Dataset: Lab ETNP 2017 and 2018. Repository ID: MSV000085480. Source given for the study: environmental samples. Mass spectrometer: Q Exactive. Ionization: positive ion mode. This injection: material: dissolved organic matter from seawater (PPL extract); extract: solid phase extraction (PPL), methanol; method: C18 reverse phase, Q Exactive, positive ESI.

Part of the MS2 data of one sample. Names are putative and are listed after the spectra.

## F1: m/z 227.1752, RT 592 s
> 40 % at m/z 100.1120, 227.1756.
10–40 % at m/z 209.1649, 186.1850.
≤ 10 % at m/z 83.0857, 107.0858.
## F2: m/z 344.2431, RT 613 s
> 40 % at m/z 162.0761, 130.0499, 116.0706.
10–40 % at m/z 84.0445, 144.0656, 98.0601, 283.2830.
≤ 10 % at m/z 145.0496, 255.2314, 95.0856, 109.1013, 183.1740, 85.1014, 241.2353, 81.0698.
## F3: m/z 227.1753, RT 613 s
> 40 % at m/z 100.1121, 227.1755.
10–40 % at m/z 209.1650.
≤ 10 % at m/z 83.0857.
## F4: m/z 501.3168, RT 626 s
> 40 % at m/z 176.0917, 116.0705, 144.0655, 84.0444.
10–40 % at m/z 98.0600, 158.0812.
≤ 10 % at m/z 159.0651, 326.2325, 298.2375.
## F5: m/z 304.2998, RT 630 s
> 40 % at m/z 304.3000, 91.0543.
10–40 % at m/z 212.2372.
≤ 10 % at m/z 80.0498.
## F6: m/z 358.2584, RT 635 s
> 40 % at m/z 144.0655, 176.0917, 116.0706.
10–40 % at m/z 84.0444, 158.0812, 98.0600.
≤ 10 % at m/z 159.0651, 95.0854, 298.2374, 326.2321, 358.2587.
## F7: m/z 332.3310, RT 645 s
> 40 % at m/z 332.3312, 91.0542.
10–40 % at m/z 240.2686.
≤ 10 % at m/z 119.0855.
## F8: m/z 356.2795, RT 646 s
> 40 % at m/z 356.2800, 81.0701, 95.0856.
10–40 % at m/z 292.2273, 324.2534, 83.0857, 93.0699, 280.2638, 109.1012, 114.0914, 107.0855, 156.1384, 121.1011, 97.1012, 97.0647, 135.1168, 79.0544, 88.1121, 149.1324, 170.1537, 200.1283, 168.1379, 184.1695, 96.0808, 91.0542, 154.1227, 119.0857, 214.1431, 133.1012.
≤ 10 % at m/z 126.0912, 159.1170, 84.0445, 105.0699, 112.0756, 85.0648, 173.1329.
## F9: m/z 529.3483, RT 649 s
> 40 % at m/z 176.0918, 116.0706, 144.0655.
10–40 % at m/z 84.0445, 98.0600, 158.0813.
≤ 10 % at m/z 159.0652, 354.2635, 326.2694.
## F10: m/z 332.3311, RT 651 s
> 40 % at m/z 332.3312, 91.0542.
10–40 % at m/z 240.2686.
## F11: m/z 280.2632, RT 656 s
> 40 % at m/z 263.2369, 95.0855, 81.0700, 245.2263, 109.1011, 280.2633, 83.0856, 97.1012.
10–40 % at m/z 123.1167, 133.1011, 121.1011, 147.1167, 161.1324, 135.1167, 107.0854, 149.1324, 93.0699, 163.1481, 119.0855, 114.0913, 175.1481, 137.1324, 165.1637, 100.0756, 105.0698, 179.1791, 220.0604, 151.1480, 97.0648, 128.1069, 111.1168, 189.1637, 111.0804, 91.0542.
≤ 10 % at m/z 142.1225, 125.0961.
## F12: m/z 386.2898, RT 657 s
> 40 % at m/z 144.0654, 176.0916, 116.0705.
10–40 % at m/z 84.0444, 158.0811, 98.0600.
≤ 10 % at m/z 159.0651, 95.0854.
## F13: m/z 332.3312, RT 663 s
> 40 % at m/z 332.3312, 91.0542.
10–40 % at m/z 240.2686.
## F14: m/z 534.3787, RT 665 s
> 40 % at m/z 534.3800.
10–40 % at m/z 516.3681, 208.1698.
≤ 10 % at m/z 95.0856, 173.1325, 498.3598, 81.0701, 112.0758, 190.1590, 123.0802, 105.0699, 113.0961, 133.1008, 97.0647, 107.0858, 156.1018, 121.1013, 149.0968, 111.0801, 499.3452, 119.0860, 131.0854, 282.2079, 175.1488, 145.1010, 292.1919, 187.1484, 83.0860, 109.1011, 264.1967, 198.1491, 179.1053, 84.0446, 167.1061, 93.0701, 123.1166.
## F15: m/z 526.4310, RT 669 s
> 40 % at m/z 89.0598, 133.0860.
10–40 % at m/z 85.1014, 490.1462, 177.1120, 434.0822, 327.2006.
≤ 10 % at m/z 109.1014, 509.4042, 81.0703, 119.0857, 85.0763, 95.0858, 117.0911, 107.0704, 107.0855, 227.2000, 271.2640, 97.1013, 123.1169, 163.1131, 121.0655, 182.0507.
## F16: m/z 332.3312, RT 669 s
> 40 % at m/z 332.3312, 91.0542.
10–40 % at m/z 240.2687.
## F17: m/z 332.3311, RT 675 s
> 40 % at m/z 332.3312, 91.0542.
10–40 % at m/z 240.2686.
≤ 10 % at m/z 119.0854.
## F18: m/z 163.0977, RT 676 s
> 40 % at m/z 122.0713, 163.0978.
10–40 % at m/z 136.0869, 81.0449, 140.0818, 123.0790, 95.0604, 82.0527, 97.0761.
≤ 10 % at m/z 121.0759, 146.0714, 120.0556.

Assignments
F1 (227.1752): Composition C12H23N2O2+; not identified further.
Peak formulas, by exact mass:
  83.0857 = C6H11+
  100.1120 = C6H14N+
  209.1649 = C12H21N2O+
  227.1756 = C12H23N2O2+ (precursor)
F2 (344.2431): Ion C18H34NO5+, likely [M+H]+ of C18H33NO5; structure open. Class: Carboxylic acids and derivatives.
Peak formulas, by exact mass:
  84.0445 = C4H6NO+
  85.1014 = C6H13+
  95.0856 = C7H11+
  98.0601 = C5H8NO+
  109.1013 = C8H13+
  116.0706 = C5H10NO2+
  130.0499 = C5H8NO3+
  144.0656 = C6H10NO3+
  145.0496 = C6H9O4+
  162.0761 = C6H12NO4+
  183.1740 = C12H23O+
  255.2314 = C16H31O2+
F3 (227.1753): Composition C12H23N2O2+; not identified further. Confidence 1.00.
Peak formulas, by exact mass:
  83.0857 = C6H11+
  100.1121 = C6H14N+
  209.1650 = C12H21N2O+
  227.1755 = C12H23N2O2+ (precursor)
F4 (501.3168): Ion C25H45N2O8+, likely [M+H]+ of C25H44N2O8; structure open.
Peak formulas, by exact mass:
  84.0444 = C4H6NO+
  98.0600 = C5H8NO+
  116.0705 = C5H10NO2+
  144.0655 = C6H10NO3+
  158.0812 = C7H12NO3+
  159.0651 = C7H11O4+
  176.0917 = C7H14NO4+
  298.2375 = C17H32NO3+
  326.2325 = C18H32NO4+
F5 (304.2998): Composition C21H38N+; not identified further. Class: Benzene and substituted derivatives. Confidence 1.00.
Peak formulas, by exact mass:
  91.0543 = C7H7+
  212.2372 = C14H30N+
  304.3000 = C21H38N+ (precursor)
F6 (358.2584): Level 3: related to the [M+H]+ ion of aminoadipic-acid-C12:0, CCCCCCCCCCCC(=O)NC(CCCC(=O)O)C(=O)O, with +CH2 (+14.0157 Da). 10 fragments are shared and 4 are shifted. Ion C19H36NO5+, neutral C19H35NO5. Suggests one more CH2 (methylated form or homolog).
Peak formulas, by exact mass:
  84.0444 = C4H6NO+
  95.0854 = C7H11+
  98.0600 = C5H8NO+
  116.0706 = C5H10NO2+
  144.0655 = C6H10NO3+
  158.0812 = C7H12NO3+
  159.0651 = C7H11O4+
  176.0917 = C7H14NO4+
  298.2374 = C17H32NO3+
  326.2321 = C18H32NO4+
  358.2587 = C19H36NO5+ (precursor)
F7 (332.3310): Benzyl-dimethyl-tetradecylammonium, CCCCCCCCCCCCCC[N+](C)(C)Cc1ccccc1 or a close isomer (C23H42N, [M]+). Class: Benzene and substituted derivatives.
Peak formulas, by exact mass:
  91.0542 = C7H7+
  119.0855 = C9H11+
  240.2686 = C16H34N+
  332.3312 = C23H42N+ (precursor)
Possible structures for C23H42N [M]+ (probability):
  Benzyl-dimethyl-tetradecylammonium, CCCCCCCCCCCCCC[N+](C)(C)Cc1ccccc1 (99%)
  something else (1%)
F8 (356.2795): Composition C20H38NO4+; not identified further. Confidence 1.00.
Peak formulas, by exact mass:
  79.0544 = C6H7+
  81.0701 = C6H9+
  83.0857 = C6H11+
  84.0445 = C4H6NO+
  85.0648 = C5H9O+
  88.1121 = C5H14N+
  91.0542 = C7H7+
  93.0699 = C7H9+
  95.0856 = C7H11+
  96.0808 = C6H10N+
  97.0647 = C6H9O+
  97.1012 = C7H13+
  105.0699 = C8H9+
  107.0855 = C8H11+
  109.1012 = C8H13+
  112.0756 = C6H10NO+
  114.0914 = C6H12NO+
  119.0857 = C9H11+
  121.1011 = C9H13+
  126.0912 = C7H12NO+
  133.1012 = C10H13+
  135.1168 = C10H15+
  149.1324 = C11H17+
  154.1227 = C9H16NO+
  156.1384 = C9H18NO+
  159.1170 = C12H15+
  168.1379 = C10H18NO+
  170.1537 = C10H20NO+
  173.1329 = C13H17+
  184.1695 = C11H22NO+
  200.1283 = C10H18NO3+
  214.1431 = C11H20NO3+
  280.2638 = C18H34NO+
  292.2273 = C18H30NO2+
  324.2534 = C19H34NO3+
  356.2800 = C20H38NO4+ (precursor)
F9 (529.3483): Ion C27H49N2O8+, likely [M+H]+ of C27H48N2O8; structure open. Class: Carboxylic acids and derivatives. Confidence 0.94.
Peak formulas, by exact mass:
  84.0445 = C4H6NO+
  98.0600 = C5H8NO+
  116.0706 = C5H10NO2+
  144.0655 = C6H10NO3+
  158.0813 = C7H12NO3+
  159.0652 = C7H11O4+
  176.0918 = C7H14NO4+
  326.2694 = C19H36NO3+
  354.2635 = C20H36NO4+
F10 (332.3311): Benzyl-dimethyl-tetradecylammonium, CCCCCCCCCCCCCC[N+](C)(C)Cc1ccccc1 or a close isomer (C23H42N, [M]+). Class: Benzene and substituted derivatives. Confidence 0.99.
Peak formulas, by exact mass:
  91.0542 = C7H7+
  240.2686 = C16H34N+
  332.3312 = C23H42N+ (precursor)
Possible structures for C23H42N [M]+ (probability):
  Benzyl-dimethyl-tetradecylammonium, CCCCCCCCCCCCCC[N+](C)(C)Cc1ccccc1 (99%)
  something else (1%)
F11 (280.2632): Composition C18H34NO+; not identified further. Class: Fatty Acyls. Confidence 1.00.
Peak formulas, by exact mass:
  81.0700 = C6H9+
  83.0856 = C6H11+
  91.0542 = C7H7+
  93.0699 = C7H9+
  95.0855 = C7H11+
  97.0648 = C6H9O+
  97.1012 = C7H13+
  100.0756 = C5H10NO+
  105.0698 = C8H9+
  107.0854 = C8H11+
  109.1011 = C8H13+
  111.0804 = C7H11O+
  111.1168 = C8H15+
  114.0913 = C6H12NO+
  119.0855 = C9H11+
  121.1011 = C9H13+
  123.1167 = C9H15+
  125.0961 = C8H13O+
  128.1069 = C7H14NO+
  133.1011 = C10H13+
  135.1167 = C10H15+
  137.1324 = C10H17+
  142.1225 = C8H16NO+
  147.1167 = C11H15+
  149.1324 = C11H17+
  151.1480 = C11H19+
  163.1481 = C12H19+
  165.1637 = C12H21+
  179.1791 = C13H23+
  245.2263 = C18H29+
  263.2369 = C18H31O+
  280.2633 = C18H34NO+ (precursor)
F12 (386.2898): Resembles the [M+H]+ spectrum of aminoadipic-acid-C14:0 (CCCCCCCCCCCCCC(=O)NC(CCCC(=O)O)C(=O)O, m/z 372.2744); the precursor differs by +CH2. (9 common, 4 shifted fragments) So [M+H]+ of C21H39NO5. Most simply one more CH2 (methylated form or homolog), position undetermined.
Peak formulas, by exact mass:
  84.0444 = C4H6NO+
  95.0854 = C7H11+
  98.0600 = C5H8NO+
  116.0705 = C5H10NO2+
  144.0654 = C6H10NO3+
  158.0811 = C7H12NO3+
  159.0651 = C7H11O4+
  176.0916 = C7H14NO4+
F13 (332.3312): Benzyl-dimethyl-tetradecylammonium, CCCCCCCCCCCCCC[N+](C)(C)Cc1ccccc1 or a close isomer (C23H42N, [M]+). Class: Benzene and substituted derivatives.
Peak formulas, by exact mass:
  91.0542 = C7H7+
  240.2686 = C16H34N+
  332.3312 = C23H42N+ (precursor)
Possible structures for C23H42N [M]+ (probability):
  Benzyl-dimethyl-tetradecylammonium, CCCCCCCCCCCCCC[N+](C)(C)Cc1ccccc1 (99%)
  something else (1%)
F14 (534.3787): Composition C31H52NO6+; not identified further.
Peak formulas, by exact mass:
  81.0701 = C6H9+
  83.0860 = C6H11+
  84.0446 = C4H6NO+
  93.0701 = C7H9+
  95.0856 = C7H11+
  97.0647 = C6H9O+
  105.0699 = C8H9+
  107.0858 = C8H11+
  109.1011 = C8H13+
  111.0801 = C7H11O+
  112.0758 = C6H10NO+
  113.0961 = C7H13O+
  119.0860 = C9H11+
  121.1013 = C9H13+
  123.0802 = C8H11O+
  123.1166 = C9H15+
  131.0854 = C10H11+
  133.1008 = C10H13+
  145.1010 = C11H13+
  149.0968 = C10H13O+
  156.1018 = C8H14NO2+
  167.1061 = C10H15O2+
  173.1325 = C13H17+
  175.1488 = C13H19+
  187.1484 = C14H19+
  190.1590 = C13H20N+
  198.1491 = C11H20NO2+
  208.1698 = C13H22NO+
  264.1967 = C16H26NO2+
  516.3681 = C31H50NO5+
  534.3800 = C31H52NO6+ (precursor)
F15 (526.4310): Ion C27H60NO8+, likely [M+NH4]+ of C27H56O8; structure open. Class: Organooxygen compounds. Confidence 0.93.
Peak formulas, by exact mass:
  81.0703 = C6H9+
  85.1014 = C6H13+
  95.0858 = C7H11+
  97.1013 = C7H13+
  107.0704 = C4H11O3+
  107.0855 = C8H11+
  109.1014 = C8H13+
  117.0911 = C6H13O2+
  119.0857 = C9H11+
  121.0655 = C8H9O+
  123.1169 = C9H15+
  227.2000 = C14H27O2+
  271.2640 = C17H35O2+
  327.2006 = C14H31O8+
  509.4042 = C27H57O8+
Possible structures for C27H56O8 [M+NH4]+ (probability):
  CCCCCCCCCCCCCOCCOCCOCCOCCOCCOCCOCCO (30%)
  CC(C)CCCCCCCCCCOCCOCCOCCOCCOCCOCCOCCO (16%)
  something else (54%)
F16 (332.3312): Benzyl-dimethyl-tetradecylammonium, CCCCCCCCCCCCCC[N+](C)(C)Cc1ccccc1 or a close isomer (C23H42N, [M]+). Class: Benzene and substituted derivatives. Confidence 0.99.
Peak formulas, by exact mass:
  91.0542 = C7H7+
  240.2687 = C16H34N+
  332.3312 = C23H42N+ (precursor)
Possible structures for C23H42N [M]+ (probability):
  Benzyl-dimethyl-tetradecylammonium, CCCCCCCCCCCCCC[N+](C)(C)Cc1ccccc1 (99%)
  something else (1%)
F17 (332.3311): Benzyl-dimethyl-tetradecylammonium, CCCCCCCCCCCCCC[N+](C)(C)Cc1ccccc1 or a close isomer (C23H42N, [M]+). Class: Benzene and substituted derivatives.
Peak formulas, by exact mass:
  91.0542 = C7H7+
  240.2686 = C16H34N+
  332.3312 = C23H42N+ (precursor)
Possible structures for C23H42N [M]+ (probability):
  Benzyl-dimethyl-tetradecylammonium, CCCCCCCCCCCCCC[N+](C)(C)Cc1ccccc1 (98%)
  something else (2%)
F18 (163.0977): Composition C8H11N4+; not identified further. Confidence 1.00.
Peak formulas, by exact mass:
  81.0449 = C4H5N2+
  95.0604 = C5H7N2+
  97.0761 = C5H9N2+
  121.0759 = C7H9N2+
  122.0713 = C6H8N3+
  123.0790 = C6H9N3+•
  136.0869 = C7H10N3+
  163.0978 = C8H11N4+ (precursor)
